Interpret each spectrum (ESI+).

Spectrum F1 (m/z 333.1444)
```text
301.118 ... 100% = C16H17N2O4+ (loss of CH4O)
273.123 ... 83% = C15H17N2O3+ (loss of C2H4O2)
333.141 ... 36%
255.113 ... 36% = C15H15N2O2+ (loss of C2H6O3)
283.108 ... 33% = C16H15N2O3+ (loss of CH6O2)
259.108 ... 14% = C14H15N2O3+ (loss of C3H6O2)
240.089 ... 14% = C14H12N2O2+•
241.097 ... 10% = C14H13N2O2+ (loss of C3H8O3)
315.132 ... 9%
256.097 ... 7% = C15H14NO3+ (loss of C2H7NO2)
227.119 ... 7% = C14H15N2O+
288.123 ... 6% = C16H18NO4+ (loss of CH3NO)
228.089 ... 6%
287.138 ... 5%
229.098 ... 5% = C13H13N2O2+
```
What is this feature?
Ion C17H21N2O5+, likely [M+H]+ of C17H20N2O5; structure open. Confidence 0.87. RT = 368 s

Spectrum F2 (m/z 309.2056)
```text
309.205 ... 100% = C18H29O4+ precursor
291.195 ... 35% = C18H27O3+ (loss of H2O)
151.076 ... 8% = C9H11O2+
207.138 ... 4% = C13H19O2+
189.128 ... 3% = C13H17O+
235.133 ... 3% = C14H19O3+ (loss of C4H10O)
177.091 ... 3% = C11H13O2+
233.154 ... 3% = C15H21O2+ (loss of C3H8O2)
123.081 ... 3% = C8H11O+
165.091 ... 2% = C10H13O2+
81.070 ... 2% = C6H9+
111.081 ... 2% = C7H11O+
119.085 ... 2% = C9H11+
93.070 ... 2% = C7H9+
107.085 ... 1% = C8H11+
161.096 ... 1% = C11H13O+
175.112 ... 1% = C12H15O+
85.065 ... 1% = C5H9O+
```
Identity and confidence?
Composition C18H29O4+; not identified further. Confidence 0.98. RT = 369 s

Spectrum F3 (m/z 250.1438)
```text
250.144 ... 100% = C14H20NO3+ precursor
232.133 ... 14% = C14H18NO2+ (loss of H2O)
204.138 ... 10% = C13H18NO+ (loss of CH2O2)
176.071 ... 9% = C10H10NO2+ (loss of C4H10O)
162.091 ... 7% = C10H12NO+ (loss of C4H8O2)
190.123 ... 5% = C12H16NO+ (loss of C2H4O2)
214.124 ... 5%
233.141 ... 4% = C14H19NO2+•
174.091 ... 4% = C11H12NO+ (loss of C3H8O2)
190.086 ... 4% = C11H12NO2+ (loss of C3H8O)
218.118 ... 3% = C13H16NO2+ (loss of CH4O)
117.091 ... 3% = C6H13O2+
145.101 ... 2% = C11H13+
232.097 ... 2%
152.107 ... 2% = C9H14NO+ (loss of C5H6O2)
105.070 ... 2% = C8H9+
186.128 ... 2% = C13H16N+ (loss of CH2O2 + H2O)
107.085 ... 2% = C8H11+
148.075 ... 2% = C9H10NO+
94.029 ... 2% = C5H4NO+
138.055 ... 2% = C7H8NO2+
101.060 ... 2% = C5H9O2+
81.070 ... 2% = C6H9+
110.060 ... 1% = C6H8NO+
150.090 ... 1%
123.081 ... 1% = C8H11O+
205.123 ... 1% = C13H17O2+ (loss of CH3NO)
121.101 ... 1% = C9H13+
```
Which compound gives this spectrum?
Composition C14H20NO3+; not identified further. Confidence 0.99. RT = 371 s

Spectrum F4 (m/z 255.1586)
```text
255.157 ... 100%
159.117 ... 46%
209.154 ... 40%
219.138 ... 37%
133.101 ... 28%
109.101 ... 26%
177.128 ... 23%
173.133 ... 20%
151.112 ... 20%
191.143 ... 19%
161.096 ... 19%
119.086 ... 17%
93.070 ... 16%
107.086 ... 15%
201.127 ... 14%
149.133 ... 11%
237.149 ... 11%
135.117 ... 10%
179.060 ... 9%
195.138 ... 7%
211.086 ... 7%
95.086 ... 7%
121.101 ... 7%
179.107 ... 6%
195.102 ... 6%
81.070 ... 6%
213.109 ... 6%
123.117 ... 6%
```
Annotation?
No confident match or formula. RT = 373 s

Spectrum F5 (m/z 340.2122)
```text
322.201 ... 100% = C18H28NO4+ (loss of H2O)
304.190 ... 55% = C18H26NO3+ (loss of 2 H2O)
317.113 ... 30%
91.054 ... 27% = C7H7+
131.086 ... 24% = C10H11+
286.180 ... 23% = C18H24NO2+ (loss of 3 H2O)
105.070 ... 20% = C8H9+
119.086 ... 19% = C9H11+
93.070 ... 18% = C7H9+
117.070 ... 17% = C9H9+
79.054 ... 16% = C6H7+
145.101 ... 15% = C11H13+
107.049 ... 15% = C7H7O+
340.214 ... 13% = C18H30NO5+ precursor
81.070 ... 13% = C6H9+
143.086 ... 12% = C11H11+
129.070 ... 12% = C10H9+
133.101 ... 12% = C10H13+
147.081 ... 11% = C10H11O+
157.101 ... 10% = C12H13+
171.117 ... 10% = C13H15+
133.065 ... 10% = C9H9O+
107.086 ... 9% = C8H11+
80.050 ... 9% = C5H6N+
95.049 ... 9% = C6H7O+
159.117 ... 9% = C12H15+
155.086 ... 8% = C12H11+
183.117 ... 8% = C14H15+
```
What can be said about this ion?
Composition C18H30NO5+; not identified further. Confidence 1.00. RT = 374 s

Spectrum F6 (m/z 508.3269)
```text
508.328 ... 100% = C28H46NO7+ precursor
490.317 ... 50% = C28H44NO6+ (loss of H2O)
110.097 ... 43% = C7H12N+
472.306 ... 14% = C28H42NO5+ (loss of 2 H2O)
434.327 ... 13% = C26H44NO4+ (loss of C2H2O3)
307.108 ... 4%
476.183 ... 3%
93.070 ... 3% = C7H9+
416.317 ... 3% = C26H42NO3+ (loss of C2H4O4)
428.317 ... 2% = C27H42NO3+ (loss of CH4O4)
```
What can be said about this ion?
Composition C28H46NO7+; not identified further. Confidence 1.00. RT = 377 s

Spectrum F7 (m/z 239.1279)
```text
125.096 ... 100% = C8H13O+
137.096 ... 89% = C9H13O+
85.029 ... 82% = C4H5O2+
239.128 ... 73% = C13H19O4+ precursor
179.107 ... 72% = C11H15O2+ (loss of C2H4O2)
221.118 ... 67% = C13H17O3+ (loss of H2O)
107.086 ... 53% = C8H11+
95.086 ... 47% = C7H11+
161.096 ... 45% = C11H13O+ (loss of C2H6O3)
97.065 ... 37% = C6H9O+
163.076 ... 35% = C10H11O2+ (loss of C3H8O2)
139.075 ... 35% = C8H11O2+
197.118 ... 31% = C11H17O3+ (loss of C2H2O)
203.107 ... 26% = C13H15O2+ (loss of 2 H2O)
99.044 ... 25% = C5H7O2+
181.086 ... 24% = C10H13O3+ (loss of C3H6O)
121.065 ... 24% = C8H9O+
153.091 ... 22% = C9H13O2+ (loss of C4H6O2)
193.123 ... 20% = C12H17O2+ (loss of CH2O2)
155.107 ... 20% = C9H15O2+ (loss of C4H4O2)
133.101 ... 20% = C10H13+
221.152 ... 19%
113.096 ... 19% = C7H13O+
109.101 ... 18% = C8H13+
109.065 ... 18% = C7H9O+
111.044 ... 16% = C6H7O2+
179.143 ... 16%
93.070 ... 15% = C7H9+
```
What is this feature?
Ion C13H19O4+, likely [M+H]+ of C13H18O4; structure open. Confidence 0.95. RT = 378 s

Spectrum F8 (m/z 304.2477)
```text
106.086 ... 100% = C4H12NO2+
286.238 ... 50% = C16H32NO3+ (loss of H2O)
88.076 ... 44% = C4H10NO+
225.185 ... 10%
281.139 ... 5%
217.123 ... 4%
```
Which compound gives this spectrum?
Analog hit: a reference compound | O=C(CCCCCCCCCO)N(CCO)CCO | [M+H]+ | delta +28.0313 | +C2H4. Formula C16H33NO4, [M+H]+. Treat the relationship as a lead only. RT = 379 s

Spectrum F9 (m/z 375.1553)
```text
287.139 ... 100% = C16H19N2O3+ (loss of C3H4O3)
255.113 ... 89% = C15H15N2O2+
283.108 ... 54% = C16H15N2O3+ (loss of C3H8O3)
329.150 ... 32% = C18H21N2O4+ (loss of CH2O2)
347.161 ... 30% = C18H23N2O5+ (loss of CO)
315.134 ... 29% = C17H19N2O4+ (loss of C2H4O2)
375.154 ... 23% = C19H23N2O6+ precursor
227.118 ... 16% = C14H15N2O+
357.145 ... 15% = C19H21N2O5+ (loss of H2O)
213.102 ... 9% = C13H13N2O+
241.098 ... 8% = C14H13N2O2+
200.094 ... 7%
199.123 ... 6% = C13H15N2+
297.123 ... 6% = C17H17N2O3+ (loss of C2H6O3)
185.107 ... 5% = C12H13N2+
```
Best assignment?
Ion C19H23N2O6+, likely [M+H]+ of C19H22N2O6; structure open. Confidence 0.91. RT = 379 s.
Chance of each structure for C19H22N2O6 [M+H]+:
  COC(=O)CCc1c(C=O)[nH]c(C=C2NC(=O)C(CCC(=O)O)=C2C)c1C (in silico), p=8%
  Cc1c(C=O)[nH]c(Cc2[nH]c(C=O)c(C)c2CCC(=O)O)c1CCC(=O)O, p=4%
  COC(=O)CCc1c(C=C2NC(=O)C(C)=C2CCC(=O)O)[nH]c(C=O)c1C (in silico), p=3%
  COC(=O)CCC1=C(C)C(=O)NC1=Cc1[nH]c(C=O)c(C)c1CCC(=O)O (in silico), p=3%
  not listed, p=82%

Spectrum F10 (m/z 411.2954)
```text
103.076 ... 100% = C5H11O2+
117.091 ... 83% = C6H13O2+
161.117 ... 31% = C8H17O3+
175.134 ... 19% = C9H19O3+
101.060 ... 17% = C5H9O2+
115.075 ... 14% = C6H11O2+
219.160 ... 11% = C11H23O4+
99.081 ... 7% = C6H11O+
97.065 ... 6% = C6H9O+
257.128 ... 5%
237.169 ... 5% = C11H25O5+
101.096 ... 5% = C6H13O+
411.289 ... 4%
```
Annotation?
Ion C20H43O8+, likely [M+H]+ of C20H42O8; structure open. Confidence 0.96. RT = 380 s.
Chance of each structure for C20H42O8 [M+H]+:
  CC(O)COC(C)COC(C)COC(C)COC(C)COC(C)COCCO (in silico), p=6%
  CC(CO)OCC(C)OCC(C)OCC(C)OCC(C)OCC(C)OCCO (in silico), p=5%
  CCOCC(O)COC(C)COC(C)COC(C)COC(C)COC(C)CO, p=3%
  not listed, p=86%

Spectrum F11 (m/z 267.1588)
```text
151.076 ... 100% = C9H11O2+
267.159 ... 82% = C15H23O4+ precursor
249.149 ... 61% = C15H21O3+ (loss of H2O)
193.086 ... 48% = C11H13O3+ (loss of C4H10O)
189.128 ... 44% = C13H17O+ (loss of C2H6O3)
211.097 ... 31% = C11H15O4+ (loss of C4H8)
207.138 ... 15% = C13H19O2+ (loss of C2H4O2)
123.080 ... 14% = C8H11O+
99.044 ... 12% = C5H7O2+
231.138 ... 10% = C15H19O2+ (loss of 2 H2O)
119.086 ... 9% = C9H11+
121.101 ... 8% = C9H13+
107.086 ... 8% = C8H11+
163.112 ... 8% = C11H15O+
225.149 ... 8% = C13H21O3+ (loss of C2H2O)
191.107 ... 7% = C12H15O2+ (loss of C3H8O2)
203.144 ... 7% = C14H19O+ (loss of CH2O2 + H2O)
221.154 ... 7% = C14H21O2+ (loss of CH2O2)
181.086 ... 7% = C10H13O3+ (loss of C5H10O)
209.117 ... 6% = C12H17O3+ (loss of C3H6O)
149.096 ... 6% = C10H13O+
109.065 ... 6% = C7H9O+
135.117 ... 6% = C10H15+
147.117 ... 6% = C11H15+
167.070 ... 6% = C9H11O3+
171.117 ... 6% = C13H15+ (loss of C2H8O4)
93.070 ... 5% = C7H9+
165.092 ... 5% = C10H13O2+
```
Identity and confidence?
Composition C15H23O4+; not identified further. Confidence 1.00. RT = 380 s

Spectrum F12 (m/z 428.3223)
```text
103.075 ... 100% = C5H11O2+
117.091 ... 77% = C6H13O2+
161.117 ... 44% = C8H17O3+
175.133 ... 23% = C9H19O3+
219.159 ... 21% = C11H23O4+
411.296 ... 21% = C20H43O8+ (loss of NH3)
101.060 ... 17% = C5H9O2+
115.076 ... 16% = C6H11O2+
410.228 ... 9%
237.170 ... 8% = C11H25O5+
233.175 ... 6% = C12H25O4+
131.071 ... 5% = C6H11O3+
101.096 ... 5% = C6H13O+
99.081 ... 4% = C6H11O+
117.055 ... 4% = C5H9O3+
295.211 ... 4% = C14H31O6+
277.201 ... 4%
```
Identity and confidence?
Ion C20H46NO8+, likely [M+NH4]+ of C20H42O8; structure open. Likely class: Glycerolipids. Confidence 0.99. RT = 381 s

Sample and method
Organism or sample type: Pseudo-nitzschia galaxiae
Mass spectrometer: Q-Exactive
Study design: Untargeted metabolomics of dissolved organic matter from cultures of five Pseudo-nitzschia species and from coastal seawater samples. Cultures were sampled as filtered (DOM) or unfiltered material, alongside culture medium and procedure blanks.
Material: culture dissolved organic matter
Extract: filtered (DOM)
Study: Pseudonitzschia Metabolomes
